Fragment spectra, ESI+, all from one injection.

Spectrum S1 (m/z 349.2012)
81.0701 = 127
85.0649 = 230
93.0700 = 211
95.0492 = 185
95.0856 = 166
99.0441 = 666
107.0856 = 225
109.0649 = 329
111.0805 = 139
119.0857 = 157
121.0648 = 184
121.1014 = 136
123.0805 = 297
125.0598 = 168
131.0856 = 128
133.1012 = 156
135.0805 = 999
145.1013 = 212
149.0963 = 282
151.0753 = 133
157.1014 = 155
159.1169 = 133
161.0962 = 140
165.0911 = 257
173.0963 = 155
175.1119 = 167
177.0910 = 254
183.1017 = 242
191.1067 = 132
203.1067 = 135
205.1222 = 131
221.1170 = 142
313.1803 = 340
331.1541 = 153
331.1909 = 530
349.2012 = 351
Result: Ion formula C20H29O5+; adduct and structure open. RT 386 s.
Peak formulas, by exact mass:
349.2012 C20H29O5+ (precursor)
331.1909 C20H27O4+
313.1803 C20H25O3+
221.1170 C13H17O3+
205.1222 C13H17O2+
203.1067 C13H15O2+
191.1067 C12H15O2+
183.1017 C10H15O3+
177.0910 C11H13O2+
175.1119 C12H15O+
173.0963 C12H13O+
161.0962 C11H13O+
159.1169 C12H15+
157.1014 C12H13+
151.0753 C9H11O2+
145.1013 C11H13+
131.0856 C10H11+
121.0648 C8H9O+
119.0857 C9H11+
111.0805 C7H11O+
109.0649 C7H9O+
107.0856 C8H11+
99.0441 C5H7O2+
95.0856 C7H11+
95.0492 C6H7O+
93.0700 C7H9+
85.0649 C5H9O+
81.0701 C6H9+

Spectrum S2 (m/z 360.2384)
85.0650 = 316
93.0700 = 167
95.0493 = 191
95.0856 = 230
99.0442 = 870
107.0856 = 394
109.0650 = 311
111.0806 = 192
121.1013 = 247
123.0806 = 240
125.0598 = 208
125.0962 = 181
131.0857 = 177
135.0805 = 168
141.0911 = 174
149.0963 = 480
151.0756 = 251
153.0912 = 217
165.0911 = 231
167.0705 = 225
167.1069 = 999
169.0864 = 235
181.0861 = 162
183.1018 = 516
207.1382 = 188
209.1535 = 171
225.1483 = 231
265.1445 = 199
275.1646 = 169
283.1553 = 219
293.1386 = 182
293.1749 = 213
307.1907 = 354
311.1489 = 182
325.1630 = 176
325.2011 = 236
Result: Ion formula C18H34NO6+; adduct and structure open. RT 394 s.
Peak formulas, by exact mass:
325.2011 C18H29O5+
307.1907 C18H27O4+
293.1749 C17H25O4+
283.1553 C15H23O5+
275.1646 C17H23O3+
265.1445 C15H21O4+
225.1483 C13H21O3+
209.1535 C13H21O2+
183.1018 C10H15O3+
181.0861 C10H13O3+
169.0864 C9H13O3+
167.1069 C10H15O2+
167.0705 C9H11O3+
151.0756 C9H11O2+
141.0911 C8H13O2+
131.0857 C10H11+
125.0962 C8H13O+
111.0806 C7H11O+
109.0650 C7H9O+
107.0856 C8H11+
99.0442 C5H7O2+
95.0856 C7H11+
95.0493 C6H7O+
93.0700 C7H9+
85.0650 C5H9O+

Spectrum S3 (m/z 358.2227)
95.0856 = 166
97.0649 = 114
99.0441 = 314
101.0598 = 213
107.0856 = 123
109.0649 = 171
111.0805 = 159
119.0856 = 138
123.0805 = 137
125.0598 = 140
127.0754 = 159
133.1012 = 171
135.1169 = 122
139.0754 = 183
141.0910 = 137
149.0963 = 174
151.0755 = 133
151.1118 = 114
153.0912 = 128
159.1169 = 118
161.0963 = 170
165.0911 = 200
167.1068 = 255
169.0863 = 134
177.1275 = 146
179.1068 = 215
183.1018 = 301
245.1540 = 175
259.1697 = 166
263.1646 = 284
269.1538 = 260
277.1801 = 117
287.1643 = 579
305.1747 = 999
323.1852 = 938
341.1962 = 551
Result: Ion C18H32NO6+, likely [M+NH4]+ of C18H28O6; structure open. RT 398 s.
Peak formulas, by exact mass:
341.1962 C18H29O6+
323.1852 C18H27O5+
305.1747 C18H25O4+
287.1643 C18H23O3+
277.1801 C17H25O3+
269.1538 C18H21O2+
263.1646 C16H23O3+
259.1697 C17H23O2+
245.1540 C16H21O2+
183.1018 C10H15O3+
179.1068 C11H15O2+
177.1275 C12H17O+
169.0863 C9H13O3+
167.1068 C10H15O2+
161.0963 C11H13O+
159.1169 C12H15+
151.1118 C10H15O+
151.0755 C9H11O2+
141.0910 C8H13O2+
135.1169 C10H15+
127.0754 C7H11O2+
119.0856 C9H11+
111.0805 C7H11O+
109.0649 C7H9O+
107.0856 C8H11+
101.0598 C5H9O2+
99.0441 C5H7O2+
97.0649 C6H9O+
95.0856 C7H11+

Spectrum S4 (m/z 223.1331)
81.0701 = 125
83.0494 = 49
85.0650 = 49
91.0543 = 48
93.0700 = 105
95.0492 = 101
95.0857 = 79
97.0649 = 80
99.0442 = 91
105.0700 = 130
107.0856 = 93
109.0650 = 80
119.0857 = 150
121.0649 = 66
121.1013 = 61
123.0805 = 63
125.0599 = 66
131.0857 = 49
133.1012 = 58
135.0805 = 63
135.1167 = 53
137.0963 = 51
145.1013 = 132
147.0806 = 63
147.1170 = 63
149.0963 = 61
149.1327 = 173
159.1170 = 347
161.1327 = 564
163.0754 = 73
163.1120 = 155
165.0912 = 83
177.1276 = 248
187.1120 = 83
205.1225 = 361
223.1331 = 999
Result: Ion formula C13H19O3+; adduct and structure open. RT 392 s.
Peak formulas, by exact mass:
223.1331 C13H19O3+ (precursor)
205.1225 C13H17O2+
187.1120 C13H15O+
177.1276 C12H17O+
163.1120 C11H15O+
163.0754 C10H11O2+
161.1327 C12H17+
159.1170 C12H15+
149.1327 C11H17+
147.1170 C11H15+
147.0806 C10H11O+
145.1013 C11H13+
137.0963 C9H13O+
135.1167 C10H15+
131.0857 C10H11+
121.0649 C8H9O+
119.0857 C9H11+
109.0650 C7H9O+
107.0856 C8H11+
105.0700 C8H9+
99.0442 C5H7O2+
97.0649 C6H9O+
95.0857 C7H11+
95.0492 C6H7O+
93.0700 C7H9+
91.0543 C7H7+
85.0650 C5H9O+
83.0494 C5H7O+
81.0701 C6H9+

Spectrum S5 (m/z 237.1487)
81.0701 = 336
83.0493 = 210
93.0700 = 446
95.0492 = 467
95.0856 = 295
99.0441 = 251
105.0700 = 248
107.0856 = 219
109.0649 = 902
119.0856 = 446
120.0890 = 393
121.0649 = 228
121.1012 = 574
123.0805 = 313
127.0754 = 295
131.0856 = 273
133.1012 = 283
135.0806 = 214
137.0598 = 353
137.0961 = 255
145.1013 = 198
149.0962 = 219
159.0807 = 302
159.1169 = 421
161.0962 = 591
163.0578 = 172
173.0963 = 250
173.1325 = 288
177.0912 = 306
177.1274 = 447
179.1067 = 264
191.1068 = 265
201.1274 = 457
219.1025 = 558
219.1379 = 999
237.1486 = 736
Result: Ion formula C14H21O3+; adduct and structure open. RT 386 s.
Peak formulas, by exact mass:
237.1486 C14H21O3+ (precursor)
219.1379 C14H19O2+
201.1274 C14H17O+
191.1068 C12H15O2+
179.1067 C11H15O2+
177.1274 C12H17O+
177.0912 C11H13O2+
173.1325 C13H17+
173.0963 C12H13O+
161.0962 C11H13O+
159.1169 C12H15+
159.0807 C11H11O+
145.1013 C11H13+
137.0961 C9H13O+
137.0598 C8H9O2+
131.0856 C10H11+
127.0754 C7H11O2+
121.0649 C8H9O+
119.0856 C9H11+
109.0649 C7H9O+
107.0856 C8H11+
105.0700 C8H9+
99.0441 C5H7O2+
95.0856 C7H11+
95.0492 C6H7O+
93.0700 C7H9+
83.0493 C5H7O+
81.0701 C6H9+

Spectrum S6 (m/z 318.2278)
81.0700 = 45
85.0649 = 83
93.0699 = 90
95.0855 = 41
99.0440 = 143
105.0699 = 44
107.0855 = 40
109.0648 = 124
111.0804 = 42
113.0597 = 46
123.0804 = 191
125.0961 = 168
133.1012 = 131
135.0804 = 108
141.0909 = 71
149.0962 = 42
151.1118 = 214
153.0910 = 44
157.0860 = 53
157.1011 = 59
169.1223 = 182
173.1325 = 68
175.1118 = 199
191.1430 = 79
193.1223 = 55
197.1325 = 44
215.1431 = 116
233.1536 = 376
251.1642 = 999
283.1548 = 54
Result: Ion C16H32NO5+, likely [M+NH4]+ of C16H28O5; structure open. RT 387 s.
Peak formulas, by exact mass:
251.1642 C15H23O3+
233.1536 C15H21O2+
215.1431 C15H19O+
191.1430 C13H19O+
173.1325 C13H17+
169.1223 C10H17O2+
157.1011 C12H13+
157.0860 C8H13O3+
151.1118 C10H15O+
141.0909 C8H13O2+
125.0961 C8H13O+
113.0597 C6H9O2+
111.0804 C7H11O+
109.0648 C7H9O+
107.0855 C8H11+
105.0699 C8H9+
99.0440 C5H7O2+
95.0855 C7H11+
93.0699 C7H9+
85.0649 C5H9O+
81.0700 C6H9+

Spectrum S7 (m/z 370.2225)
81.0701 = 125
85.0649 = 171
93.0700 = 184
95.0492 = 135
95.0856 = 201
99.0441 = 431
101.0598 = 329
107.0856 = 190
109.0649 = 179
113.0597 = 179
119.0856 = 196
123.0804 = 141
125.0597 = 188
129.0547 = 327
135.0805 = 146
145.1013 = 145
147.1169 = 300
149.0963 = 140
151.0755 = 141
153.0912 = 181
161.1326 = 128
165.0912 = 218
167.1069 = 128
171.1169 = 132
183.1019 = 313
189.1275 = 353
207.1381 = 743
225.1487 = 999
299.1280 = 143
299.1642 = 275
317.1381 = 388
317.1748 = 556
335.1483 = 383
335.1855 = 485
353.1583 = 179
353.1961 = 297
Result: Ion C19H32NO6+, likely [M+NH4]+ of C19H28O6; structure open. RT 388 s.
Peak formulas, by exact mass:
353.1961 C19H29O6+
335.1855 C19H27O5+
317.1748 C19H25O4+
299.1642 C19H23O3+
225.1487 C13H21O3+
207.1381 C13H19O2+
189.1275 C13H17O+
183.1019 C10H15O3+
171.1169 C13H15+
167.1069 C10H15O2+
161.1326 C12H17+
151.0755 C9H11O2+
147.1169 C11H15+
145.1013 C11H13+
129.0547 C6H9O3+
119.0856 C9H11+
113.0597 C6H9O2+
109.0649 C7H9O+
107.0856 C8H11+
101.0598 C5H9O2+
99.0441 C5H7O2+
95.0856 C7H11+
95.0492 C6H7O+
93.0700 C7H9+
85.0649 C5H9O+
81.0701 C6H9+

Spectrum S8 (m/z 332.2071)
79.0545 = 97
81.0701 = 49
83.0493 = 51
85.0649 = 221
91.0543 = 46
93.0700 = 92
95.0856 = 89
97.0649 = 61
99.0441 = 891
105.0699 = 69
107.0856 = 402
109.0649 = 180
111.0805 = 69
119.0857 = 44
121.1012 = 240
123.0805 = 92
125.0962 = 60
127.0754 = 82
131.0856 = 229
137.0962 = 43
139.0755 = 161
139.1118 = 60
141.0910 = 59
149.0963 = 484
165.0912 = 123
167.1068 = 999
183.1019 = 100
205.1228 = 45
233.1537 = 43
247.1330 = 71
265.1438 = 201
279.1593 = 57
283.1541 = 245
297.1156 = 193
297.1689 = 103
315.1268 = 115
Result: Ion C16H30NO6+, likely [M+NH4]+ of C16H26O6; structure open. RT 397 s.
Peak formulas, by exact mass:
283.1541 C15H23O5+
279.1593 C16H23O4+
265.1438 C15H21O4+
247.1330 C15H19O3+
233.1537 C15H21O2+
205.1228 C13H17O2+
183.1019 C10H15O3+
167.1068 C10H15O2+
141.0910 C8H13O2+
139.1118 C9H15O+
137.0962 C9H13O+
131.0856 C10H11+
127.0754 C7H11O2+
125.0962 C8H13O+
119.0857 C9H11+
111.0805 C7H11O+
109.0649 C7H9O+
107.0856 C8H11+
105.0699 C8H9+
99.0441 C5H7O2+
97.0649 C6H9O+
95.0856 C7H11+
93.0700 C7H9+
91.0543 C7H7+
85.0649 C5H9O+
83.0493 C5H7O+
81.0701 C6H9+
79.0545 C6H7+

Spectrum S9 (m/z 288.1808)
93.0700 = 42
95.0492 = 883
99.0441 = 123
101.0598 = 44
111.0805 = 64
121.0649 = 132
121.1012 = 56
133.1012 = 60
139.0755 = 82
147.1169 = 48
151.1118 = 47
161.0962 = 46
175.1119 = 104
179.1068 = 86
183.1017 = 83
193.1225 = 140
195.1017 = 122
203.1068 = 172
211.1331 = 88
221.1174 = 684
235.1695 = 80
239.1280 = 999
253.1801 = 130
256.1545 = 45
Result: Ion formula C14H26NO5+; adduct and structure open. RT 391 s.
Peak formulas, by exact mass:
256.1545 C13H22NO4+
239.1280 C13H19O4+
221.1174 C13H17O3+
211.1331 C12H19O3+
203.1068 C13H15O2+
195.1017 C11H15O3+
193.1225 C12H17O2+
183.1017 C10H15O3+
179.1068 C11H15O2+
175.1119 C12H15O+
161.0962 C11H13O+
151.1118 C10H15O+
147.1169 C11H15+
121.0649 C8H9O+
111.0805 C7H11O+
101.0598 C5H9O2+
99.0441 C5H7O2+
95.0492 C6H7O+
93.0700 C7H9+

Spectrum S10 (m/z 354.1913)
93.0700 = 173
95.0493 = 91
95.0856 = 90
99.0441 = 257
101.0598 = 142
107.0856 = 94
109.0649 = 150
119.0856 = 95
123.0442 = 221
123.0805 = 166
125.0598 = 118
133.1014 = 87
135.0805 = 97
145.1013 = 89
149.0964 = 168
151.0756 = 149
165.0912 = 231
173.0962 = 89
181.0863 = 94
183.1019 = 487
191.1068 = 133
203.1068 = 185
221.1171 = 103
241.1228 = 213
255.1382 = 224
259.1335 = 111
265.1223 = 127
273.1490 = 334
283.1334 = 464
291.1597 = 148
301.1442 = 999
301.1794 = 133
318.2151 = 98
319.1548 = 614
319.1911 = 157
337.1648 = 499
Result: Ion C18H28NO6+, likely [M+NH4]+ of C18H24O6; structure open. RT 393 s.
Peak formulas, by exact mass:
337.1648 C18H25O6+
319.1548 C18H23O5+
301.1442 C18H21O4+
291.1597 C17H23O4+
283.1334 C18H19O3+
273.1490 C17H21O3+
265.1223 C18H17O2+
259.1335 C16H19O3+
255.1382 C17H19O2+
241.1228 C16H17O2+
221.1171 C13H17O3+
203.1068 C13H15O2+
191.1068 C12H15O2+
183.1019 C10H15O3+
181.0863 C10H13O3+
173.0962 C12H13O+
151.0756 C9H11O2+
145.1013 C11H13+
123.0442 C7H7O2+
119.0856 C9H11+
109.0649 C7H9O+
107.0856 C8H11+
101.0598 C5H9O2+
99.0441 C5H7O2+
95.0856 C7H11+
95.0493 C6H7O+
93.0700 C7H9+

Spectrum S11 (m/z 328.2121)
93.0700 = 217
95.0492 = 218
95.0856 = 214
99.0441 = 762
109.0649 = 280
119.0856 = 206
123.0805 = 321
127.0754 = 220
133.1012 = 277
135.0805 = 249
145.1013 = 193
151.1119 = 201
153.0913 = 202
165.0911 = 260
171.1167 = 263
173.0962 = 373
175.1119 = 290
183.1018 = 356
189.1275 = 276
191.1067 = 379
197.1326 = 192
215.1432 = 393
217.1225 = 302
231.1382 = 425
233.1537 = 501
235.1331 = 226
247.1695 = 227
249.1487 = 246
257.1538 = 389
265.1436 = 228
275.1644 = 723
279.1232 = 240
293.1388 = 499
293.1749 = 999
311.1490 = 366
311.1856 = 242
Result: Ion C17H30NO5+, likely [M+NH4]+ of C17H26O5; structure open. RT 392 s.
Peak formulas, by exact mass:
311.1856 C17H27O5+
293.1749 C17H25O4+
275.1644 C17H23O3+
265.1436 C15H21O4+
257.1538 C17H21O2+
249.1487 C15H21O3+
247.1695 C16H23O2+
235.1331 C14H19O3+
233.1537 C15H21O2+
231.1382 C15H19O2+
217.1225 C14H17O2+
215.1432 C15H19O+
197.1326 C15H17+
183.1018 C10H15O3+
175.1119 C12H15O+
173.0962 C12H13O+
171.1167 C13H15+
151.1119 C10H15O+
145.1013 C11H13+
127.0754 C7H11O2+
119.0856 C9H11+
109.0649 C7H9O+
99.0441 C5H7O2+
95.0856 C7H11+
95.0492 C6H7O+
93.0700 C7H9+

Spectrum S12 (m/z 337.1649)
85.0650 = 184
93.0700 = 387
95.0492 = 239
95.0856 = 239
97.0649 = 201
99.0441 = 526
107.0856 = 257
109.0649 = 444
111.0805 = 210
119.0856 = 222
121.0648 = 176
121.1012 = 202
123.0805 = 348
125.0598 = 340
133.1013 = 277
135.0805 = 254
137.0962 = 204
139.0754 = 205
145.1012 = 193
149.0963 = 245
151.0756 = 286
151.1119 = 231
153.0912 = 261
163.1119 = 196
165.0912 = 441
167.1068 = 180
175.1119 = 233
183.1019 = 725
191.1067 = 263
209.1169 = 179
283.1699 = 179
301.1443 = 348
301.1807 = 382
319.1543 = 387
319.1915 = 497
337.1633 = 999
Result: Ion formula C18H25O6+; adduct and structure open. RT 393 s.
Peak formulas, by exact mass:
337.1633 C18H25O6+ (precursor)
319.1543 C18H23O5+
301.1443 C18H21O4+
209.1169 C12H17O3+
191.1067 C12H15O2+
183.1019 C10H15O3+
175.1119 C12H15O+
167.1068 C10H15O2+
163.1119 C11H15O+
151.1119 C10H15O+
151.0756 C9H11O2+
145.1012 C11H13+
137.0962 C9H13O+
121.0648 C8H9O+
119.0856 C9H11+
111.0805 C7H11O+
109.0649 C7H9O+
107.0856 C8H11+
99.0441 C5H7O2+
97.0649 C6H9O+
95.0856 C7H11+
95.0492 C6H7O+
93.0700 C7H9+
85.0650 C5H9O+

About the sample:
Source given for the study: environmental samples
Acquired on: Q Exactive
Study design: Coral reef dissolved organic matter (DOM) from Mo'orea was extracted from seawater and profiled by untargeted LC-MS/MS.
Setting: coral reef, Mo'orea
Method: Q Exactive LC-MS/MS, PPL extract
Material: seawater DOM (PPL extract)
Title: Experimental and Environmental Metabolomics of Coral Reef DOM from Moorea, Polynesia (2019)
